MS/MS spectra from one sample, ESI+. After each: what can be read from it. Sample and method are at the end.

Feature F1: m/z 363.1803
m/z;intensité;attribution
363.1792;1.000;precursor
345.1703;0.522;C20H25O5+ (H2O lost)
327.1598;0.315;C20H23O4+ (2 H2O lost)
317.1747;0.260;C19H25O4+ (CH2O2 lost)
303.1600;0.146;C18H23O4+ (C2H4O2 lost)
299.1644;0.312;C19H23O3+ (CH2O2 + H2O lost)
287.1279;0.316;C17H19O4+ (C3H8O2 lost)
281.1540;0.196;C19H21O2+ (CH6O4 lost)
161.0964;0.154;C11H13O+
159.1170;0.152;C12H15+
157.1012;0.205;C12H13+
133.1013;0.164;C10H13+
131.0856;0.144;C10H11+
123.0808;0.139;C8H11O+
121.1015;0.137;C9H13+
119.0858;0.181;C9H11+
109.0652;0.138;C7H9O+
105.0702;0.154;C8H9+
99.0446;0.138;C5H7O2+
95.0859;0.148;C7H11+
93.0702;0.156;C7H9+
81.0704;0.144;C6H9+
Ion C20H27O6+, likely [M+H]+ of C20H26O6; structure open. (p = 0.83). RT = 393 s

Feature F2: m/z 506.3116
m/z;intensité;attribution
506.3126;1.000;precursor
488.3015;0.162;C28H42NO6+ (H2O lost)
470.2906;0.040;C28H40NO5+ (2 H2O lost)
112.0762;0.109;C6H10NO+
110.0969;0.608;C7H12N+
98.0970;0.091;C6H12N+
93.0704;0.048;C7H9+
91.0547;0.030;C7H7+
81.0705;0.028;C6H9+
Best ion formula, uncertain: C28H44NO7+. (p = 0.86). RT = 395 s

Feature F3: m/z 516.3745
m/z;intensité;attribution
499.3508;0.141;C24H51O10+ (NH3 lost)
307.2117;0.112;
249.1696;0.245;C12H25O5+
191.1281;0.582;C9H19O4+
183.1573;0.088;
175.1333;0.109;C9H19O3+
173.1176;0.503;C9H17O3+
147.1134;0.080;
133.0861;1.000;C6H13O3+
131.0706;0.152;C6H11O3+
117.0914;0.394;C6H13O2+
117.0550;0.104;C5H9O3+
115.0758;0.594;C6H11O2+
113.0601;0.380;C6H9O2+
112.1126;0.134;
110.0968;0.123;
99.0810;0.232;C6H11O+
99.0446;0.096;C5H7O2+
98.0970;0.873;
97.0653;0.262;C6H9O+
89.0603;0.161;C4H9O2+
75.0448;0.708;C3H7O2+
Composition C24H54NO10+; not identified further. (p = 0.95). RT = 395 s

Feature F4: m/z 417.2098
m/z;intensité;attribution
417.2088;1.000;precursor
345.1885;0.759;C15H30NaO7+ (C3H4O2 lost)
273.1672;0.374;C12H26NaO5+
98.0969;0.039;
Ion C18H34NaO9+, likely [M+Na]+ of C18H34O9; structure open. Likely class: Carboxylic acids and derivatives. (p = 0.91). RT = 399 s.
Ranked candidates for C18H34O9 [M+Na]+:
O=C(O)CCOCCCOCCCOCCCOCCCOCCC(=O)O (in silico): 0.15
C=CCOCCOCCOCCOCCOCCOCCOCCC(=O)O: 0.08
none of these: 0.77

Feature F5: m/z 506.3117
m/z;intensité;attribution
506.3112;1.000;precursor
488.3026;0.184;C28H42NO6+ (H2O lost)
478.3178;0.036;C27H44NO6+ (CO lost)
470.2908;0.052;C28H40NO5+ (2 H2O lost)
378.3011;0.097;C23H40NO3+
360.2896;0.120;C23H38NO2+
204.1750;0.036;C14H22N+
178.1595;0.036;C12H20N+
135.0810;0.029;C9H11O+
112.0760;0.061;C6H10NO+
110.0968;0.701;C7H12N+
98.0969;0.156;C6H12N+
93.0704;0.054;C7H9+
81.0706;0.050;C6H9+
Composition C28H44NO7+; not identified further. (p = 0.99). RT = 401 s

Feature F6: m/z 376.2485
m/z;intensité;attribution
376.2480;1.000;precursor
358.2380;0.074;C22H32NO3+ (H2O lost)
341.1404;0.009;
340.2280;0.028;C22H30NO2+ (2 H2O lost)
215.1068;0.139;C14H15O2+
187.1119;0.036;C13H15O+
177.0912;0.017;C11H13O2+
173.0963;0.010;C12H13O+
170.1537;0.016;C10H20NO+
164.1437;0.013;C11H18N+
159.0806;0.016;C11H11O+
152.1437;0.026;C10H18N+
135.1170;0.009;C10H15+
126.1280;0.035;C8H16N+
112.1125;0.192;C7H14N+
107.0861;0.009;C8H11+
95.0861;0.012;C7H11+
93.0705;0.008;C7H9+
91.0550;0.010;C7H7+
Composition C22H34NO4+; not identified further. (p = 0.99). RT = 401 s

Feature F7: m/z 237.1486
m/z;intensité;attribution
237.1484;1.000;precursor
219.1379;0.188;C14H19O2+ (H2O lost)
191.1431;0.082;C13H19O+ (CH2O2 lost)
191.1067;0.064;C12H15O2+ (C2H6O lost)
181.0861;0.129;C10H13O3+ (C4H8 lost)
177.1274;0.133;C12H17O+ (C2H4O2 lost)
177.0912;0.057;C11H13O2+ (C3H8O lost)
173.1326;0.066;C13H17+ (CH2O2 + H2O lost)
163.0755;0.097;C10H11O2+ (C4H10O lost)
159.1169;0.263;C12H15+ (C2H6O3 lost)
153.0548;0.098;C8H9O3+ (C6H12 lost)
139.0754;0.058;C8H11O2+ (C6H10O lost)
137.0599;0.057;C8H9O2+
135.0806;0.085;C9H11O+
133.1013;0.079;C10H13+
131.0856;0.068;C10H11+
123.0808;0.062;C8H11O+
121.0650;0.074;C8H9O+
119.0858;0.064;C9H11+
109.0652;0.075;C7H9O+
107.0860;0.064;C8H11+
93.0704;0.064;C7H9+
Ion C14H21O3+, likely [M+H]+ of C14H20O3; structure open. (p = 0.89). RT = 404 s

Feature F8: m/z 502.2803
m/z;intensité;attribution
502.2809;0.337;precursor
484.3043;0.130;
466.2965;0.058;
398.2324;0.093;C24H32NO4+
287.1279;0.202;C17H19O4+
193.0864;0.056;C11H13O3+
110.0969;0.561;C7H12N+
107.0496;0.130;C7H7O+
98.0970;1.000;C6H12N+
93.0704;0.053;C7H9+
Composition C28H40NO7+; not identified further. (p = 0.95). RT = 404 s

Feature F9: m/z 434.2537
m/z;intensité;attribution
434.2546;0.254;precursor
416.2453;0.096;C24H34NO5+ (H2O lost)
402.2593;0.056;
193.0862;0.083;C11H13O3+
133.0860;0.058;
131.0706;0.054;C6H11O3+
112.1125;0.117;C7H14N+
98.0969;1.000;C6H12N+
91.0548;0.314;C7H7+
89.0603;0.098;
87.0447;0.197;C4H7O2+
Ion C24H36NO6+, likely [M+H]+ of C24H35NO6; structure open. (p = 0.84). RT = 406 s

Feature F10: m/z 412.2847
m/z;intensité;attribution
412.2850;1.000;precursor
394.2742;0.107;C26H36NO2+ (H2O lost)
288.1958;0.045;C18H26NO2+
270.1852;0.175;C18H24NO+
258.1853;0.441;C17H24NO+
189.0910;0.036;C12H13O2+
137.0962;0.049;C9H13O+
131.0705;0.040;C6H11O3+
110.0968;0.113;C7H12N+
93.0704;0.021;C7H9+
Composition C26H38NO3+; not identified further. (p = 1.00). RT = 408 s

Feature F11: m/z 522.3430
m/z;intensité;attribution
522.3431;1.000;precursor
504.3325;0.469;C29H46NO6+ (H2O lost)
486.3218;0.139;C29H44NO5+ (2 H2O lost)
448.3424;0.097;C27H46NO4+ (C2H2O3 lost)
430.3318;0.037;C27H44NO3+ (C2H4O4 lost)
110.0968;0.714;C7H12N+
93.0705;0.046;C7H9+
Composition C29H48NO7+; not identified further. (p = 1.00). RT = 409 s

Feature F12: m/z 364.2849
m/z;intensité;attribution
364.2847;1.000;precursor
347.1490;0.006;
346.2744;0.106;C22H36NO2+ (H2O lost)
329.1386;0.006;
282.2065;0.114;C16H28NO3+ (C6H10 lost)
264.1961;0.022;C16H26NO2+
204.1749;0.011;C14H22N+
180.1750;0.005;C12H22N+
178.1591;0.042;C12H20N+
124.1124;0.008;C8H14N+
108.0812;0.009;C7H10N+
107.0860;0.006;C8H11+
96.0813;0.009;C6H10N+
95.0861;0.011;C7H11+
93.0704;0.006;C7H9+
84.0814;0.010;C5H10N+
Composition C22H38NO3+; not identified further. (p = 1.00). RT = 409 s

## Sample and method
Source given for the study: environmental samples
Instrument: Q Exactive
Study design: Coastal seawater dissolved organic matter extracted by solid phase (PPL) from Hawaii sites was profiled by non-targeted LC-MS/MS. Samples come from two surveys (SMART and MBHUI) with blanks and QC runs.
Preparation in this study: Seawater dissolved organic matter extracted on PPL solid-phase cartridges; analysed by LC-MS/MS on a Q Exactive.
Setting: coastal survey (SMART)
Extract: PPL solid phase extraction
Material: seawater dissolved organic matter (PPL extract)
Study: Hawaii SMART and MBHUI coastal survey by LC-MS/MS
Keywords: DOM, Hawaii, Non-targeted LC-MS/MS
